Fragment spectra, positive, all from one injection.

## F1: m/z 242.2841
242.2841	100	C16H36N+ precursor
231.9000	3
208.8837	3
173.1325	4
159.1167	1
143.0857	1
131.0854	1
85.1012	25	C6H13+ loss of C10H23N
71.0858	45	C5H11+ loss of C11H25N
57.0704	53	C4H9+ loss of C12H27N
Interpretation: The ion is C16H36N+. Observed at 6.4 min.

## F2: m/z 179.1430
179.1430	100	C12H19O+ precursor
161.1324	28	C12H17+ loss of H2O
156.9693	31
155.9747	26
133.1010	28	C10H13+ loss of C2H6O
119.0857	38	C9H11+ loss of C3H8O
97.0648	29	C6H9O+ loss of C6H10
95.0855	65	C7H11+ loss of C5H8O
93.0699	34	C7H9+ loss of C5H10O
91.0542	38	C7H7+ loss of C5H12O
83.0493	25	C5H7O+ loss of C7H12
81.0700	77	C6H9+ loss of C6H10O
79.0544	45	C6H7+ loss of C6H12O
67.0546	55	C5H7+ loss of C7H12O
Interpretation: The ion is C12H19O+. Observed at 6.5 min.

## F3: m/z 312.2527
312.2527	100	C18H34NO3+ precursor
270.2428	18	C16H32NO2+ loss of C2H2O
252.2322	10	C16H30NO+ loss of C2H4O2
235.2055	11	C16H27O+ loss of C2H7NO2
109.1009	10	C8H13+
97.1011	10	C7H13+
95.0857	13	C7H11+
83.0857	15	C6H11+
81.0700	18	C6H9+
71.0857	13	C5H11+
69.0702	15	C5H9+
67.0545	12	C5H7+
60.0449	29	C2H6NO+
57.0704	12	C4H9+
Interpretation: The ion is C18H34NO3+. Observed at 6.5 min.

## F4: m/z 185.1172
143.0854	9
135.0802	7	C9H11O+ loss of CH6O2
125.0961	46	C8H13O+ loss of C2H4O2
120.9648	19
107.0855	32	C8H11+ loss of C2H6O3
97.1012	100	C7H13+ loss of C3H4O3
93.0699	10	C7H9+ loss of C3H8O3
83.0857	47	C6H11+ loss of C4H6O3
81.0701	14	C6H9+ loss of C4H8O3
79.0544	22	C6H7+ loss of C4H10O3
69.0702	14	C5H9+ loss of C5H8O3
69.0338	8	C4H5O+ loss of C6H12O2
67.0546	15	C5H7+ loss of C5H10O3
55.0547	77	C4H7+ loss of C6H10O3
Interpretation: Level 3: related to the [M+H-H2O]+ ion of Azelaic acid, O=C(O)CCCCCCCC(=O)O, with +CH2 (+14.0157 Da). That gives C10H17O3+. Suggests one more CH2 (methylated form or homolog). The link is tentative. Observed at 6.5 min.

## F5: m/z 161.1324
161.1325	100	C12H17+ precursor
137.9681	4
133.1011	27	C10H13+ loss of C2H4
119.9570	19
119.0855	40	C9H11+ loss of C3H6
117.0697	5	C9H9+ loss of C3H8
105.0699	56	C8H9+ loss of C4H8
95.0853	7	C7H11+ loss of C5H6
93.0698	12	C7H9+ loss of C5H8
91.0542	45	C7H7+ loss of C5H10
81.0700	15	C6H9+ loss of C6H8
79.0543	13	C6H7+ loss of C6H10
78.9307	7
67.0546	10	C5H7+ loss of C7H10
Interpretation: The ion is C12H17+. Observed at 6.5 min.
Chance of each structure for C12H18O [M+H-H2O]+: 6% CC1(C)C2CC=C(C3(O)CC3)C1C2; 6% 2-ethenyl-6-ethylidenebicyclo[2.2.2]octan-2-ol, C=CC1(O)CC2CCC1C(=CC)C2; 88% not listed

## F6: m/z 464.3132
464.3114	26	C23H47NO6P+ precursor
446.3027	26	C23H45NO5P+ loss of H2O
390.2767	7	C20H41NO4P+ loss of C3H6O2
311.3122	7
310.3097	57	C20H40NO+ loss of C3H7O5P
293.3031	11
292.2993	100	C20H38N+ loss of C3H9O6P
95.0854	11	C7H11+
84.0808	10	C5H10N+
83.0857	4	C6H11+
81.0699	8	C6H9+
70.0654	5	C4H8N+
69.0701	7	C5H9+
67.0545	6	C5H7+
Interpretation: Ion C23H47NO6P+, likely [M+H]+ of C23H46NO6P; structure open. Observed at 6.5 min.
Chance of each structure for C23H46NO6P [M+H]+: 13% CCCCCC=CCC=CCCCCCCCCNCCOP(=O)(O)OCC(O)CO (in silico); 87% not listed

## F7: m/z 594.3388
453.3210	49	C26H45O6+ loss of C2H8NO4P
339.2890	9	C21H39O3+
189.0760	7	C8H13O5+
184.0733	100	C5H15NO4P+
125.0001	7	C2H6O4P+
121.1014	6	C9H13+
115.0388	19	C5H7O3+
97.1014	6	C7H13+
95.0854	10	C7H11+
87.0441	20	C4H7O2+
86.0965	16	C5H12N+
83.0859	7	C6H11+
81.0703	7	C6H9+
69.0701	9	C5H9+
Interpretation: The ion is C28H53NO10P+. Likely class: Glycerophospholipids. Observed at 6.5 min.

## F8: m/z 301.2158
301.2157	100	C20H29O2+ precursor
283.2046	29	C20H27O+ loss of H2O
239.1796	41	C18H23+ loss of C2H6O2
187.1118	21	C13H15O+ loss of C7H14O
169.1010	41	C13H13+ loss of C7H16O2
157.1017	18	C12H13+ loss of C8H16O2
155.0853	35	C12H11+ loss of C8H18O2
143.0854	26	C11H11+ loss of C9H18O2
141.1273	78	C9H17O+ loss of C11H12O
129.0699	20	C10H9+ loss of C10H20O2
117.0698	18	C9H9+ loss of C11H20O2
99.0805	70	C6H11O+
81.0700	18	C6H9+
71.0858	69	C5H11+
Interpretation: The ion is C20H29O2+. Observed at 6.6 min.

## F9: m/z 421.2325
421.2326	100	C18H39NaO7P+ precursor
359.7275	1
322.1472	2
321.1432	30	C12H27NaO6P+ loss of C6H12O
237.0062	1
221.0547	13	C6H15NaO5P+
203.0441	6	C6H13NaO4P+
184.0729	4
146.9816	41	C2H5NaO4P+
141.0891	2	C6H14NaO2+
120.9663	1
118.9802	1
102.0682	1
55.0277	1
Interpretation: Ion C18H39NaO7P+, likely [M+Na]+ of C18H39O7P; structure open. Observed at 6.6 min.
Chance of each structure for C18H39O7P [M+Na]+: 17% Tri(butoxyethyl)phosphate, CCCCOCCOP(=O)(OCCOCCCC)OCCOCCCC; 83% not listed

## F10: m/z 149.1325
149.1325	100	C11H17+ precursor
121.1011	19	C9H13+ loss of C2H4
107.0855	47	C8H11+ loss of C3H6
105.0698	2
95.0854	6	C7H11+ loss of C4H6
94.0732	2
93.0699	54	C7H9+ loss of C4H8
91.0541	5	C7H7+ loss of C4H10
83.0856	4	C6H11+ loss of C5H6
81.0700	48	C6H9+ loss of C5H8
79.0544	23	C6H7+ loss of C5H10
69.0702	10	C5H9+ loss of C6H8
67.0546	18	C5H7+ loss of C6H10
55.0548	2	C4H7+ loss of C7H10
Interpretation: The ion is C11H17+. Observed at 6.6 min.

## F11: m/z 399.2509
347.7751	6
299.1613	31	C12H28O6P+ from *OP(=O)(OCCOCCCC)OCCOCCCC
199.0729	100	C6H16O5P+
184.0728	8
181.0706	6
143.0106	23	C2H8O5P+
124.9997	6	C2H6O4P+
101.0960	50	C6H13O+ from *CCOCCCC
98.9841	11	H4O4P+
85.0285	30	C4H5O2+
83.0854	29	C6H11+
68.0511	5
57.0703	93	C4H9+ from *CCCC
55.0547	26	C4H7+
Interpretation: Best structure, with high confidence: Tri(butoxyethyl)phosphate, CCCCOCCOP(=O)(OCCOCCCC)OCCOCCCC (C18H39O7P, [M+H]+). Observed at 6.6 min.
Chance of each structure for C18H39O7P [M+H]+: 96% Tri(butoxyethyl)phosphate, CCCCOCCOP(=O)(OCCOCCCC)OCCOCCCC; 4% not listed

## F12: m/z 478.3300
478.3286	100	C24H49NO6P+ precursor
441.7358	8
421.2359	8
220.0733	6	C8H15NO4P+
184.0736	14	C5H15NO4P+
163.0163	31	C5H8O4P+
125.0001	26	C2H6O4P+
87.0738	6
86.0965	100	C5H12N+
71.0857	7	C5H11+
71.0735	11
67.0539	6	C5H7+
57.0705	6	C4H9+
Interpretation: The ion is C24H49NO6P+. Observed at 6.6 min.

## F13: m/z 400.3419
400.3421	36	C23H46NO4+ precursor
341.2689	5	C20H37O4+ loss of C3H9N
144.1020	3
85.0285	100	C4H5O2+
60.0812	11	C3H10N+
Interpretation: The ion is C23H46NO4+. Likely class: Fatty Acyls. Observed at 6.7 min.

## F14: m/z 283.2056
283.2053	100	C20H27O+ precursor
265.1945	23	C20H25+ loss of H2O
241.8846	13
239.1799	16	C18H23+ loss of C2H4O
236.8797	14
231.8995	19
211.1479	12	C16H19+ loss of C4H8O
199.1116	14	C14H15O+ loss of C6H12
195.1166	19	C15H15+ loss of C5H12O
181.1007	13	C14H13+ loss of C6H14O
171.1167	13	C13H15+ loss of C7H12O
169.1010	32	C13H13+ loss of C7H14O
155.0856	17	C12H11+ loss of C8H16O
129.0699	18	C10H9+ loss of C10H18O
Interpretation: The ion is C20H27O+. Observed at 6.7 min.

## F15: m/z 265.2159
265.2171	30	C17H29O2+ precursor
233.1895	23	C16H25O+ loss of CH4O
195.1170	32
181.1012	25
137.1325	18	C10H17+ loss of C7H12O2
135.1168	34	C10H15+ loss of C7H14O2
123.1170	31	C9H15+ loss of C8H14O2
121.1012	28	C9H13+ loss of C8H16O2
109.1012	45	C8H13+ loss of C9H16O2
107.0855	25	C8H11+ loss of C9H18O2
95.0855	72	C7H11+ loss of C10H18O2
93.0700	20	C7H9+ loss of C10H20O2
81.0700	100	C6H9+ loss of C11H20O2
67.0545	70	C5H7+ loss of C12H22O2
Interpretation: The ion is C17H29O2+. Observed at 6.7 min.

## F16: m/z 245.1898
245.1901	100	C17H25O+ precursor
227.1803	13	C17H23+ loss of H2O
201.1641	14	C15H21+ loss of C2H4O
171.1172	15	C13H15+ loss of C4H10O
161.1324	25	C12H17+ loss of C5H8O
147.1164	20	C11H15+ loss of C6H10O
147.0807	13	C10H11O+ loss of C7H14
133.1012	24	C10H13+ loss of C7H12O
131.0855	8	C10H11+ loss of C7H14O
119.0857	21	C9H11+ loss of C8H14O
117.0699	12	C9H9+ loss of C8H16O
105.0699	21	C8H9+ loss of C9H16O
93.0702	12	C7H9+ loss of C10H16O
91.0541	16	C7H7+ loss of C10H18O
Interpretation: The ion is C17H25O+. Observed at 6.7 min.

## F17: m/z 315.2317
315.2314	100	C21H31O2+ precursor
283.2056	60	C20H27O+ loss of CH4O
265.1944	23	C20H25+ loss of CH6O2
241.1947	39	C18H25+ loss of C3H6O2
199.1118	36	C14H15O+ loss of C7H16O
185.1324	33	C14H17+ loss of C7H14O2
171.1170	28	C13H15+ loss of C8H16O2
169.1012	17	C13H13+ loss of C8H18O2
157.1011	29	C12H13+ loss of C9H18O2
155.0858	22	C12H11+ loss of C9H20O2
143.0855	30	C11H11+ loss of C10H20O2
131.0856	30	C10H11+ loss of C11H20O2
129.0696	31	C10H9+ loss of C11H22O2
117.0698	41	C9H9+ loss of C12H22O2
Interpretation: The ion is C21H31O2+. Observed at 6.7 min.

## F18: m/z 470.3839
470.3850	51	C27H52NO5+ precursor
224.0344	6
184.0735	9
100.8716	6
86.0965	7	C5H12N+
85.0285	100	C4H5O2+
60.0812	10	C3H10N+
Interpretation: [M+H]+ of CAR 20:1;O, C27H51NO5 (rule-based lipid annotation). Observed at 6.7 min.

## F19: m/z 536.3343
364.2600	24	C18H39NO4P+ loss of C8H12O4
331.4095	3
279.0403	3
266.2848	16	C18H36N+
225.1239	3
184.0730	3
174.0844	4
173.0809	100	C8H13O4+
162.1900	3
155.0109	3
134.0102	2
129.0546	6	C6H9O3+
99.0440	39	C5H7O2+
71.0494	32	C4H7O+
Interpretation: The ion is C26H51NO8P+. Observed at 6.8 min.

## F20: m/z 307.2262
307.2268	30	C19H31O3+ precursor
275.2000	14	C18H27O2+ loss of CH4O
177.1274	18	C12H17O+ loss of C7H14O2
159.1171	7	C12H15+ loss of C7H16O3
151.1118	100	C10H15O+ loss of C9H16O2
137.0961	11	C9H13O+ loss of C10H18O2
119.0856	7	C9H11+ loss of C10H20O3
99.0804	19	C6H11O+
95.0854	13	C7H11+
95.0491	14	C6H7O+
93.0699	8	C7H9+
81.0700	9	C6H9+
71.0858	21	C5H11+
67.0546	7	C5H7+
Interpretation: The ion is C19H31O3+. Observed at 6.8 min.
Chance of each structure for C19H30O3 [M+H]+: 8% methyl 9-(5-pentylfuran-2-yl)non-8-enoate, CCCCCc1ccc(C=CCCCCCCC(=O)OC)o1; 4% CCC=CCC1C(=O)C=CC1CCCCCCCC(=O)OC; 88% not listed

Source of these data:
Organism or sample type: Mus musculus
Instrument: Q Exactive
Method: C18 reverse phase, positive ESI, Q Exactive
Sex: female
Material: kidney
Extract: methanol-water (1:1)
Data set: ABX 3D Mouse Plates 17-21
